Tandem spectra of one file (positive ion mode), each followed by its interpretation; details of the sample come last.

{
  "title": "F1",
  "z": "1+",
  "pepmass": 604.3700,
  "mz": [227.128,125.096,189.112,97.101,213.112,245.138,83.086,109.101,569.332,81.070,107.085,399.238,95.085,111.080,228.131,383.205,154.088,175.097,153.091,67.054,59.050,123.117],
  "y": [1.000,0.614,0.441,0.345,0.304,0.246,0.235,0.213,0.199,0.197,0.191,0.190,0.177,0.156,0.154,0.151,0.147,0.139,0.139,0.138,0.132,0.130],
  "ann": ["C12H19O4+","","C9H17O4+","C7H13+","C11H17O4+","C12H21O5+","C6H11+","C8H13+","C30H49O10+ (H2O + NH3 lost)","C6H9+","C8H11+","C21H35O7+","C7H11+","C7H11O+","","C20H31O7+","","C8H15O4+","C9H13O2+","C5H7+","C3H7O+","C9H15+"]
}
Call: C30H54NO11+; most likely C30H50O11 as [M+NH4]+. No structure assigned. Likely class: Glycerolipids. (p = 0.98). Retention time: 4.9 min.

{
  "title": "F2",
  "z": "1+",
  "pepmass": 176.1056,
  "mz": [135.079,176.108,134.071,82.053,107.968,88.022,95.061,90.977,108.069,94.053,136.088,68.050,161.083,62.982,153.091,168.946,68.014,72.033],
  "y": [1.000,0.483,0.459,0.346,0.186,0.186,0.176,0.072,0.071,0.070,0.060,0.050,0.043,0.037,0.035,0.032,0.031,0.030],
  "ann": ["","","","","","","","","","","","C4H6N+","","","","","",""]
}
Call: The ion is C9H15NNaO+. This ion alone may not settle the call. (p = 0.93). Retention time: 6.8 min.

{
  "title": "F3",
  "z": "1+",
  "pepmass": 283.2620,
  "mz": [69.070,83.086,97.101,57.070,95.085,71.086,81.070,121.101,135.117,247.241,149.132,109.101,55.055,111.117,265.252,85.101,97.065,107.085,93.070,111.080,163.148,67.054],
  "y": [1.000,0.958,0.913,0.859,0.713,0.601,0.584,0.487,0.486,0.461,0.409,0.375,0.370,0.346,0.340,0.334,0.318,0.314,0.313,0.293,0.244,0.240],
  "ann": ["C5H9+","C6H11+","C7H13+","C4H9+","C7H11+","C5H11+","C6H9+","","C10H15+","C18H31+ (2 H2O lost)","C11H17+","C8H13+","C4H7+","C8H15+","C18H33O+ (H2O lost)","C6H13+","C6H9O+","C8H11+","C7H9+","C7H11O+","","C5H7+"]
}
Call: Ion formula probably C18H35O2+. (p = 0.80). Retention time: 5.6 min.

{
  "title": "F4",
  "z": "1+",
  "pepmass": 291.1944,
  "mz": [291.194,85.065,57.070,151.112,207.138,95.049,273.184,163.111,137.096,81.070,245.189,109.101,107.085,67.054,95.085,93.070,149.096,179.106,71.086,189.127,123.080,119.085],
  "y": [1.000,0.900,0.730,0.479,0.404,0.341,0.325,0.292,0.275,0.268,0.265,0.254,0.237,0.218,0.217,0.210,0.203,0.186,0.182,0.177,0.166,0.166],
  "ann": ["C18H27O3+ (precursor)","C5H9O+","C4H9+","C10H15O+","C13H19O2+ (C5H8O lost)","C6H7O+","C18H25O2+ (H2O lost)","C11H15O+","C9H13O+","C6H9+","C17H25O+ (CH2O2 lost)","C8H13+","C8H11+","C5H7+","C7H11+","C7H9+","","C11H15O2+","C5H11+","C13H17O+","","C9H11+"]
}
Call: The ion is C18H27O3+. (p = 0.99). Retention time: 4.8 min.

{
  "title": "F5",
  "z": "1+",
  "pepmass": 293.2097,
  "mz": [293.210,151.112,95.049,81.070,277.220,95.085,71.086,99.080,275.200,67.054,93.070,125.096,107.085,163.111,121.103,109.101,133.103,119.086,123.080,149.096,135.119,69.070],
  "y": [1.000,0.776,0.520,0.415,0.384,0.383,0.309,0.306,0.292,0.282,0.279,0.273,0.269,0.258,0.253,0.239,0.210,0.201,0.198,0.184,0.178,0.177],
  "ann": ["C18H29O3+ (precursor)","C10H15O+","C6H7O+","C6H9+","","C7H11+","C5H11+","C6H11O+","C18H27O2+ (H2O lost)","C5H7+","C7H9+","","C8H11+","C11H15O+","","C8H13+","","C9H11+","","","","C5H9+"]
}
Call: The ion is C18H29O3+. (p = 1.00). Retention time: 5.0 min.

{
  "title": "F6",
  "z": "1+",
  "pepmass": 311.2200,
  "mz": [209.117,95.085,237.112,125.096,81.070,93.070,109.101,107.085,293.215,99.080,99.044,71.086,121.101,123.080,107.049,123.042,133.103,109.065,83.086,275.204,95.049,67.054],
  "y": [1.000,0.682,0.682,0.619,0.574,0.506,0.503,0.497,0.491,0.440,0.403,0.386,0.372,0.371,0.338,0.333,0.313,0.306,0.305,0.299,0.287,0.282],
  "ann": ["C12H17O3+","C7H11+","","","C6H9+","C7H9+","C8H13+","C8H11+","","C6H11O+","C5H7O2+","C5H11+","","","C7H7O+","","","C7H9O+","C6H11+","","C6H7O+","C5H7+"]
}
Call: The ion is C18H31O4+. (p = 0.99). Retention time: 4.4 min.

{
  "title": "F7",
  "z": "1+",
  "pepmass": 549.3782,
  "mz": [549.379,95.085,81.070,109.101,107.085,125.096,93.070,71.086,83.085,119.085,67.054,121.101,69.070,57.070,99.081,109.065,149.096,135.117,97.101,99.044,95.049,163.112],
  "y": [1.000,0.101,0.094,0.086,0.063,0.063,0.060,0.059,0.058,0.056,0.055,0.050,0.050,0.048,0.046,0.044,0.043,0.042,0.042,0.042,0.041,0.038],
  "ann": ["C32H53O7+ (precursor)","C7H11+","C6H9+","C8H13+","C8H11+","","C7H9+","C5H11+","C6H11+","C9H11+","C5H7+","","C5H9+","C4H9+","C6H11O+","C7H9O+","","C10H15+","C7H13+","C5H7O2+","C6H7O+","C11H15O+"]
}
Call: Formula only (level 4): ion C32H53O7+; adduct uncertain. Retention time: 5.5 min.

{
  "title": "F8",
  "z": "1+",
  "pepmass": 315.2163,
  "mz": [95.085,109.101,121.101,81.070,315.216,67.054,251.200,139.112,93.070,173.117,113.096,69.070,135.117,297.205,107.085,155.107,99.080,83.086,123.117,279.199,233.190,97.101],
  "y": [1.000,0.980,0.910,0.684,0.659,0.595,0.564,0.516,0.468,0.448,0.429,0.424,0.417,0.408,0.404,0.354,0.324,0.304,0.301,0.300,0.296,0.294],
  "ann": ["C7H11+","C8H13+","","C6H9+","C17H31O5+ (precursor)","C5H7+","C16H27O2+ (CH2O2 + H2O lost)","C9H15O+","C7H9+","C9H17O3+","C7H13O+","C5H9+","C10H15+","C17H29O4+ (H2O lost)","C8H11+","C9H15O2+","C6H11O+","C6H11+","C9H15+","","C16H25O+ (CH6O4 lost)","C7H13+"]
}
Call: The ion is C17H31O5+. (p = 1.00). Retention time: 4.5 min.

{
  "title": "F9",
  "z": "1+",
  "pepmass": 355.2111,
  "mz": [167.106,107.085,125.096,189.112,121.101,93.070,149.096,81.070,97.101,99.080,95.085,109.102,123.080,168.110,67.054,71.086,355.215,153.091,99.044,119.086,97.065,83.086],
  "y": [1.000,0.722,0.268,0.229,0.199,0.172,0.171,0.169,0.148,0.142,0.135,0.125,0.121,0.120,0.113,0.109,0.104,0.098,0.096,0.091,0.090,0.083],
  "ann": ["C10H15O2+","C8H11+","","C9H17O4+","","C7H9+","","C6H9+","C7H13+","C6H11O+","C7H11+","C8H13+","","","C5H7+","C5H11+","C19H31O6+ (precursor)","C9H13O2+","C5H7O2+","C9H11+","C6H9O+","C6H11+"]
}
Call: Ion formula probably C19H31O6+. (p = 0.64). Retention time: 4.2 min.

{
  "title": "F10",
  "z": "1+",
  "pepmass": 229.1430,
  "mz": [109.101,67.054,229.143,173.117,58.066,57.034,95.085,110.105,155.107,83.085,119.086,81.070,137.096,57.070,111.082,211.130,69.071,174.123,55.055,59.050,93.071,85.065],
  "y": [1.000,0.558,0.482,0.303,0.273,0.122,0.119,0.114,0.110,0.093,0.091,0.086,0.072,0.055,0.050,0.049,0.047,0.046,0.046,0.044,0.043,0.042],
  "ann": ["C8H13+","C5H7+","C12H21O4+ (precursor)","C9H17O3+ (C3H4O lost)","","C3H5O+","C7H11+","","C9H15O2+ (C3H6O2 lost)","C6H11+","C9H11+","C6H9+","C9H13O+ (C3H8O3 lost)","C4H9+","C7H11O+","","C5H9+","","C4H7+","C3H7O+","C7H9+","C5H9O+"]
}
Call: C12H21O4+; most likely C12H20O4 as [M+H]+. No structure assigned. (p = 0.94). Retention time: 4.5 min.

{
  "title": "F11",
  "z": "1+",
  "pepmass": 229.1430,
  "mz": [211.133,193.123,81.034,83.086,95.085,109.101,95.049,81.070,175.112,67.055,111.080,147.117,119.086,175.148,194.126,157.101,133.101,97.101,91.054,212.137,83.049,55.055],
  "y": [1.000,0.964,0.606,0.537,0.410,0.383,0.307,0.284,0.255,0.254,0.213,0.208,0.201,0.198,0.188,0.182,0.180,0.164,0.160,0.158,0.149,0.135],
  "ann": ["C12H19O3+ (H2O lost)","C12H17O2+ (2 H2O lost)","C5H5O+","C6H11+","C7H11+","C8H13+","C6H7O+","C6H9+","C12H15O+ (3 H2O lost)","C5H7+","C7H11O+","C11H15+ (CH6O4 lost)","C9H11+","","","C12H13+ (H8O4 lost)","C10H13+ (C2H8O4 lost)","C7H13+","C7H7+","","C5H7O+","C4H7+"]
}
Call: The ion is C12H21O4+. (p = 1.00). Retention time: 4.0 min.

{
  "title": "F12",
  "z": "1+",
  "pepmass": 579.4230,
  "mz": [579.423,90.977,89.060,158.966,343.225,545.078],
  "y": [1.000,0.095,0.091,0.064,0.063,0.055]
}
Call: No annotation. Retention time: 6.0 min.

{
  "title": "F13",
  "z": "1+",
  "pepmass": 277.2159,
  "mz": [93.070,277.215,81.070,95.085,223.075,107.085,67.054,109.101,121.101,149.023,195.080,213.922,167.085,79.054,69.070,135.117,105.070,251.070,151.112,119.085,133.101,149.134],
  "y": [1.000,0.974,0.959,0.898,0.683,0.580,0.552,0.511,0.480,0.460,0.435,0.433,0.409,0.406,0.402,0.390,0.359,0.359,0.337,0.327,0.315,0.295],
  "ann": ["C7H9+","C18H29O2+ (precursor)","C6H9+","C7H11+","","C8H11+","C5H7+","C8H13+","","","","","","C6H7+","C5H9+","C10H15+","C8H9+","","C10H15O+","C9H11+","C10H13+",""]
}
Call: The ion is C18H29O2+. (p = 1.00). Retention time: 5.1 min.

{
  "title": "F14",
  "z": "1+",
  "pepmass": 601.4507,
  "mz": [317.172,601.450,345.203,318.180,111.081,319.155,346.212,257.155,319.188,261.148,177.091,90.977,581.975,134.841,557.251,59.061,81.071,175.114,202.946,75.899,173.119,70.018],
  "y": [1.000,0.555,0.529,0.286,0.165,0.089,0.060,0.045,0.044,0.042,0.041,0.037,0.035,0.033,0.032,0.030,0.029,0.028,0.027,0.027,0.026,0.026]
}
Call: Unknown. Retention time: 6.0 min.

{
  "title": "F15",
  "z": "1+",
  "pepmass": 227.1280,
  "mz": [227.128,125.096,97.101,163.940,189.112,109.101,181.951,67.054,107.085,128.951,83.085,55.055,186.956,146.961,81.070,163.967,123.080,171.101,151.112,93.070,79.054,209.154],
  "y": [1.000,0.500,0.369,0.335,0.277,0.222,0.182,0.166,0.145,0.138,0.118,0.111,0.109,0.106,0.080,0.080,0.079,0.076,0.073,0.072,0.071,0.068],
  "ann": ["C12H19O4+ (precursor)","","C7H13+","","C9H17O4+ (C3H2 lost)","C8H13+","","C5H7+","C8H11+","","C6H11+","C4H7+","","","C6H9+","","","C9H15O3+ (C3H4O lost)","C10H15O+ (C2H4O3 lost)","C7H9+","C6H7+",""]
}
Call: The ion is C12H19O4+. May be an in-source fragment. (p = 0.97). Retention time: 5.0 min.

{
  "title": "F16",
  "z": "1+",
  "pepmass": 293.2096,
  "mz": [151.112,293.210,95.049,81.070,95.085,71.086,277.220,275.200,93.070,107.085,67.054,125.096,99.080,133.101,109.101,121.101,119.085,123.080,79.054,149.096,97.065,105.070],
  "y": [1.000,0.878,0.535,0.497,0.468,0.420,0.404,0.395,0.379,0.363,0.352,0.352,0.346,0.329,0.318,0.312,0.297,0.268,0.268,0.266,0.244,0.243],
  "ann": ["C10H15O+","C18H29O3+ (precursor)","C6H7O+","C6H9+","C7H11+","C5H11+","","C18H27O2+ (H2O lost)","C7H9+","C8H11+","C5H7+","","C6H11O+","C10H13+","C8H13+","","C9H11+","","C6H7+","","C6H9O+","C8H9+"]
}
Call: The ion is C18H29O3+. (p = 1.00). Retention time: 5.2 min.

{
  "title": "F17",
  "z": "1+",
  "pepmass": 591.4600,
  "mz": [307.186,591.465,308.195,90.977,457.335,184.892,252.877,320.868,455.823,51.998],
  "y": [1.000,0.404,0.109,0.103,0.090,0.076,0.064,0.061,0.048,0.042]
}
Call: No annotation. Retention time: 6.2 min.

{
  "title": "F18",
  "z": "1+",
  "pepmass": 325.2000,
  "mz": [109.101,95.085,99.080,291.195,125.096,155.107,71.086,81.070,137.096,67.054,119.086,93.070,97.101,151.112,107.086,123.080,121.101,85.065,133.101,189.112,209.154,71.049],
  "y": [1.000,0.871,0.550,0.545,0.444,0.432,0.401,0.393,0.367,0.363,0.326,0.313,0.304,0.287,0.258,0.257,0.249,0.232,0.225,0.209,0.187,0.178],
  "ann": ["C8H13+","C7H11+","C6H11O+","","","C9H15O2+","C5H11+","C6H9+","C9H13O+","C5H7+","C9H11+","C7H9+","C7H13+","C10H15O+","C8H11+","","","C5H9O+","C10H13+","C9H17O4+","C13H21O2+","C4H7O+"]
}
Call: Ion formula probably C18H29O5+. (p = 0.85). Retention time: 4.9 min.

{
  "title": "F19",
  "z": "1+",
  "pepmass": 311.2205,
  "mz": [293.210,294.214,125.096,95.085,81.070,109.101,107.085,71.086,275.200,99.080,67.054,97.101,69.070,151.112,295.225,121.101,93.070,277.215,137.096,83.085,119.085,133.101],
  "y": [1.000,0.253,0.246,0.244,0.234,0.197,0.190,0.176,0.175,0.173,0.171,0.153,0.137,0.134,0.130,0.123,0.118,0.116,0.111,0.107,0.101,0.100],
  "ann": ["C18H29O3+ (H2O lost)","","","C7H11+","C6H9+","C8H13+","C8H11+","C5H11+","C18H27O2+ (2 H2O lost)","C6H11O+","C5H7+","C7H13+","C5H9+","C10H15O+","","","C7H9+","","C9H13O+","C6H11+","C9H11+","C10H13+"]
}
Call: The ion is C18H31O4+. (p = 1.00). Retention time: 5.0 min.

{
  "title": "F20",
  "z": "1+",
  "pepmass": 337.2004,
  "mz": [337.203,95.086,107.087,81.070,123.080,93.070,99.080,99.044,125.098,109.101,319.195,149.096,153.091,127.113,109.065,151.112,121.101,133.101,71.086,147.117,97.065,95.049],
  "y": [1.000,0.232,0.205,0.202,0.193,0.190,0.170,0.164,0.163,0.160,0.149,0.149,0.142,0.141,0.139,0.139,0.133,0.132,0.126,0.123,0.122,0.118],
  "ann": ["C19H29O5+ (precursor)","C7H11+","C8H11+","C6H9+","","C7H9+","C6H11O+","C5H7O2+","","C8H13+","","","C9H13O2+","","C7H9O+","C10H15O+","","C10H13+","C5H11+","C11H15+","C6H9O+","C6H7O+"]
}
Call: The ion is C19H29O5+. This ion alone may not settle the call. (p = 0.94). Retention time: 4.2 min.

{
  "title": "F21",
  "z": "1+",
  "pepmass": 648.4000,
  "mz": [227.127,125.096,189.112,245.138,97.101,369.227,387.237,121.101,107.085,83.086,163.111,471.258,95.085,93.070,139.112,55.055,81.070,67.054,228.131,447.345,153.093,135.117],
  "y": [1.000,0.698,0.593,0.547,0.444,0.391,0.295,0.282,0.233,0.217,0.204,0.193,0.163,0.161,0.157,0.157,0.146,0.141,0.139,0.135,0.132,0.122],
  "ann": ["C12H19O4+","","C9H17O4+","C12H21O5+","C7H13+","C20H33O6+","C20H35O7+","","C8H11+","C6H11+","C11H15O+","C24H39O9+","C7H11+","C7H9+","C9H15O+","C4H7+","C6H9+","C5H7+","","C28H47O4+","","C10H15+"]
}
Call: C32H58NO12+; most likely C32H54O12 as [M+NH4]+. No structure assigned. (p = 0.94). Retention time: 4.7 min.

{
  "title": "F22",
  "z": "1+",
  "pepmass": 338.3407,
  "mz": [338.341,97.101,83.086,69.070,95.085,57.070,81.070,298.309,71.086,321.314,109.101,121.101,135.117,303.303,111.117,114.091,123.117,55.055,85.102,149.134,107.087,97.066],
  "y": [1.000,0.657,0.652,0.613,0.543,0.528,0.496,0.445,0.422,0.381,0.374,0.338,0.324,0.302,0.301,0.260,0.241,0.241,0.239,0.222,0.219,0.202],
  "ann": ["C22H44NO+ (precursor)","C7H13+","C6H11+","C5H9+","C7H11+","C4H9+","C6H9+","C19H40NO+ (C3H4 lost)","C5H11+","C22H41O+ (NH3 lost)","C8H13+","","C10H15+","C22H39+ (H2O + NH3 lost)","C8H15+","C6H12NO+","C9H15+","C4H7+","C6H13+","","C8H11+","C6H9O+"]
}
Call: The ion is C22H44NO+. Likely class: Fatty Acyls. (p = 1.00). Retention time: 5.7 min.

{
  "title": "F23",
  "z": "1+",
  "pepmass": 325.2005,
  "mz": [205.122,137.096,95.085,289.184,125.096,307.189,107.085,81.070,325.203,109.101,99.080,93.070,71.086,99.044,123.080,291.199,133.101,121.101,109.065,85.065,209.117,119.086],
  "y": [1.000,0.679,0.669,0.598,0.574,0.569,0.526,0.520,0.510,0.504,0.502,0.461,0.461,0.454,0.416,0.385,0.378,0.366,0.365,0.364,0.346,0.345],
  "ann": ["C13H17O2+","C9H13O+","C7H11+","","","C18H27O4+ (H2O lost)","C8H11+","C6H9+","C18H29O5+ (precursor)","C8H13+","C6H11O+","C7H9+","C5H11+","C5H7O2+","","","C10H13+","","C7H9O+","C5H9O+","C12H17O3+","C9H11+"]
}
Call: The ion is C18H29O5+. (p = 0.94). Retention time: 4.3 min.

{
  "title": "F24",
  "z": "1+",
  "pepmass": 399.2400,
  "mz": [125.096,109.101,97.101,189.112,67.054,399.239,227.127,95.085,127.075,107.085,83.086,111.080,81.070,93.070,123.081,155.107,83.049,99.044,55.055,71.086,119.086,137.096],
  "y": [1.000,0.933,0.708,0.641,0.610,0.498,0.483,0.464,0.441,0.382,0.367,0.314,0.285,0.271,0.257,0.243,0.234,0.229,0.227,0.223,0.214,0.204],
  "ann": ["","C8H13+","C7H13+","C9H17O4+","C5H7+","C21H35O7+ (precursor)","C12H19O4+","C7H11+","C7H11O2+","C8H11+","C6H11+","C7H11O+","C6H9+","C7H9+","","C9H15O2+","C5H7O+","C5H7O2+","C4H7+","C5H11+","C9H11+","C9H13O+"]
}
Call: The ion is C21H35O7+. (p = 0.94). Retention time: 4.5 min.

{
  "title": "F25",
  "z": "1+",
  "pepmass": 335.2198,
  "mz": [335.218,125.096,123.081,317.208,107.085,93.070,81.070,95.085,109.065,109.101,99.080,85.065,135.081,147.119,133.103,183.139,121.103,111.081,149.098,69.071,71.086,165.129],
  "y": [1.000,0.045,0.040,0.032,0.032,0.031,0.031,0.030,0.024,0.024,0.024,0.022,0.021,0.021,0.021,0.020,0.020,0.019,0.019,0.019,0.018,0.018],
  "ann": ["C20H31O4+ (precursor)","","","C20H29O3+ (H2O lost)","C8H11+","C7H9+","C6H9+","C7H11+","C7H9O+","C8H13+","","C5H9O+","","","C10H13+","","","C7H11O+","","C5H9+","",""]
}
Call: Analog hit: FA 18:3;O2 | [M+H-H2O]+ | delta +42.0106 | +C2H2O. That gives C20H31O4+. Treat the relationship as a lead only. Retention time: 4.4 min.

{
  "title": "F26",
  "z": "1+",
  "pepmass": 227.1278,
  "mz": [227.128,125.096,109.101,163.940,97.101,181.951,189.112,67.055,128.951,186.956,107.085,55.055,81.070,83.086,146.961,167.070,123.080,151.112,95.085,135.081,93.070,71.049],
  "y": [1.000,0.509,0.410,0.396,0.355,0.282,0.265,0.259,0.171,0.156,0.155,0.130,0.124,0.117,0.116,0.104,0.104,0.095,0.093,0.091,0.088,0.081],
  "ann": ["C12H19O4+ (precursor)","","C8H13+","","C7H13+","","C9H17O4+ (C3H2 lost)","C5H7+","","","C8H11+","C4H7+","C6H9+","C6H11+","","C9H11O3+ (C3H8O lost)","","C10H15O+ (C2H4O3 lost)","C7H11+","","C7H9+","C4H7O+"]
}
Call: The ion is C12H19O4+. May be an in-source fragment. (p = 0.97). Retention time: 3.9 min.

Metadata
Sample origin: Homo sapiens
Mass spectrometer: Q Exactive
Preparation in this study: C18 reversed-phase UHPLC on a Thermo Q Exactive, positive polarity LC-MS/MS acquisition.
Material: feces
Method: C18 RP-UHPLC, positive mode, Q Exactive
Study: ONR HumanStudy
